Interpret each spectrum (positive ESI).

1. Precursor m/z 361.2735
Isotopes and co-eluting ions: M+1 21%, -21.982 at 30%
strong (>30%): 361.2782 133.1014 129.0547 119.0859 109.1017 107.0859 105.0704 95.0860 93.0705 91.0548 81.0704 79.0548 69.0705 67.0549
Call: Tentative: *OCC1CO1 with * = one 20:4 acyl chain (C23H36O3, [M+H]+). The chain is known only by its carbons and double bonds. Observed at 7.4 min.
Peaks:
- m/z 361.2782 precursor
- m/z 133.1014 C10H13+
- m/z 129.0547 C6H9O3+
- m/z 119.0859 C9H11+
- m/z 109.1017 C8H13+
- m/z 107.0859 C8H11+
- m/z 105.0704 C8H9+
- m/z 95.0860 C7H11+
- m/z 93.0705 C7H9+
- m/z 91.0548 C7H7+
- m/z 81.0704 C6H9+
- m/z 79.0548 C6H7+

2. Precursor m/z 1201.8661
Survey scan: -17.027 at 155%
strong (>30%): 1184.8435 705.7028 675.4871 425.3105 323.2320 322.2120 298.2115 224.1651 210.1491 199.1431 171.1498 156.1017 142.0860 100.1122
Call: Ion formula C62H113N12O11+; adduct and structure open. Another ion of the same compound would help confirm this. (p = 0.91). Observed at 7.5 min.
Peaks:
- m/z 1184.8435 C62H110N11O11+ loss of NH3
- m/z 323.2320 C14H27N8O+
- m/z 298.2115 C11H24N9O+
- m/z 224.1651 C13H22NO2+
- m/z 210.1491 C12H20NO2+
- m/z 171.1498 C9H19N2O+
- m/z 156.1017 C8H14NO2+
- m/z 142.0860 C7H12NO2+
- m/z 100.1122 C6H14N+

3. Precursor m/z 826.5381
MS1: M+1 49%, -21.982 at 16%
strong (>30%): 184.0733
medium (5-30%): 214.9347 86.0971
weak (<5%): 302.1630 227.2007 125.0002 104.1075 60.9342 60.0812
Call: phosphatidylcholine; PC 40:10; C48H76NO8P; [M+H]+. Observed at 7.5 min.
Peaks:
- m/z 184.0733 C5H15NO4P+
- m/z 125.0002 C2H6O4P+
- m/z 86.0971 C5H12N+

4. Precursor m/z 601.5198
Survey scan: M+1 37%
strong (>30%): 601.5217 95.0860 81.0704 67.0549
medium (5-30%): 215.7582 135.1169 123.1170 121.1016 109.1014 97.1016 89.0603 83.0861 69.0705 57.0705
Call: Ion formula C39H69O4+; adduct and structure open. Likely class: Glycerolipids. (p = 0.99). Observed at 7.4 min.
Peaks:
- m/z 601.5217 precursor
- m/z 135.1169 C10H15+
- m/z 123.1170 C9H15+
- m/z 121.1016 C9H13+
- m/z 109.1014 C8H13+
- m/z 97.1016 C7H13+
- m/z 95.0860 C7H11+
- m/z 83.0861 C6H11+
- m/z 81.0704 C6H9+
- m/z 69.0705 C5H9+
- m/z 67.0549 C5H7+
- m/z 57.0705 C4H9+

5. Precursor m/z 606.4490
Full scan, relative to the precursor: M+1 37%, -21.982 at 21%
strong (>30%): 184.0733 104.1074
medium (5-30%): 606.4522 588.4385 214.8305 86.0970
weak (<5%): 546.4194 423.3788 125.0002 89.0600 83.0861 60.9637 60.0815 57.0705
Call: [M+H]+ of LPC 24:1, C32H64NO7P (rule-based lipid annotation). The chain is known only by its carbons and double bonds. Observed at 7.3 min.
Peaks:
- m/z 606.4522 precursor
- m/z 588.4385 C32H63NO6P+ loss of H2O
- m/z 184.0733 C5H15NO4P+
- m/z 104.1074 C5H14NO+
- m/z 86.0970 C5H12N+
- m/z 60.0815 C3H10N+

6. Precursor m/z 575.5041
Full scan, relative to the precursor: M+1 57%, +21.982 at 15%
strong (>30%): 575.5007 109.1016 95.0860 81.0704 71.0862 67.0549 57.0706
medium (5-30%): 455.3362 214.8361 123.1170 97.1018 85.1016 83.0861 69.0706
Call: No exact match. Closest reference: DG 34:1 ([M+H-H2O]+ 577.5190), shifted by -2.0157 (-H2). 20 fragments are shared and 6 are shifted. Ion formula C37H67O4+. Treat the relationship as a lead only. Observed at 7.3 min.
Peaks:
- m/z 575.5007 precursor
- m/z 123.1170 C9H15+
- m/z 109.1016 C8H13+
- m/z 97.1018 C7H13+
- m/z 95.0860 C7H11+
- m/z 85.1016 C6H13+
- m/z 83.0861 C6H11+
- m/z 81.0704 C6H9+
- m/z 71.0862 C5H11+
- m/z 69.0706 C5H9+
- m/z 67.0549 C5H7+
- m/z 57.0706 C4H9+

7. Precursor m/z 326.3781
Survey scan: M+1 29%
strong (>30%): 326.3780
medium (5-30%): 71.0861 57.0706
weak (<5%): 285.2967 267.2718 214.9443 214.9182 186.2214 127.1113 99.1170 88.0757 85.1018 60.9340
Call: Ion formula C22H48N+; adduct and structure open. Likely class: Organonitrogen compounds. (p = 0.95). Observed at 7.3 min.
Peaks:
- m/z 326.3780 precursor
- m/z 186.2214 C12H28N+ loss of C10H20
- m/z 99.1170 C7H15+
- m/z 85.1018 C6H13+
- m/z 71.0861 C5H11+
- m/z 57.0706 C4H9+

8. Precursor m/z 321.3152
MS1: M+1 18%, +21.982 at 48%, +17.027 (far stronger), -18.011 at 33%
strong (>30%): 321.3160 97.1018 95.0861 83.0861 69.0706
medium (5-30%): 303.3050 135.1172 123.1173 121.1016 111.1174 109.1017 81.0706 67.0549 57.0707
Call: Ion formula C22H41O+; adduct and structure open. Likely class: Fatty Acyls. (p = 1.00). Observed at 7.4 min.
Peaks:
- m/z 321.3160 precursor
- m/z 303.3050 C22H39+ loss of H2O
- m/z 135.1172 C10H15+ loss of C12H26O
- m/z 123.1173 C9H15+ loss of C13H26O
- m/z 121.1016 C9H13+
- m/z 111.1174 C8H15+
- m/z 109.1017 C8H13+
- m/z 97.1018 C7H13+
- m/z 95.0861 C7H11+
- m/z 83.0861 C6H11+
- m/z 81.0706 C6H9+
- m/z 69.0706 C5H9+
- m/z 67.0549 C5H7+
- m/z 57.0707 C4H9+

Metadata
Sample origin: Mus musculus
MS platform: Thermo Q Exactive HF-X Orbitrap
Preparation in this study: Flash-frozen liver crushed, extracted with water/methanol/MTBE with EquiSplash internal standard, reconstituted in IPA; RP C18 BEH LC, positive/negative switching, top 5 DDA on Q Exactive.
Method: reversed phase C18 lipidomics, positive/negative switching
Material: liver
Extract: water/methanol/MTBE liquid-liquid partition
Genotype: wild type
Strain: C57BL/6J
Title: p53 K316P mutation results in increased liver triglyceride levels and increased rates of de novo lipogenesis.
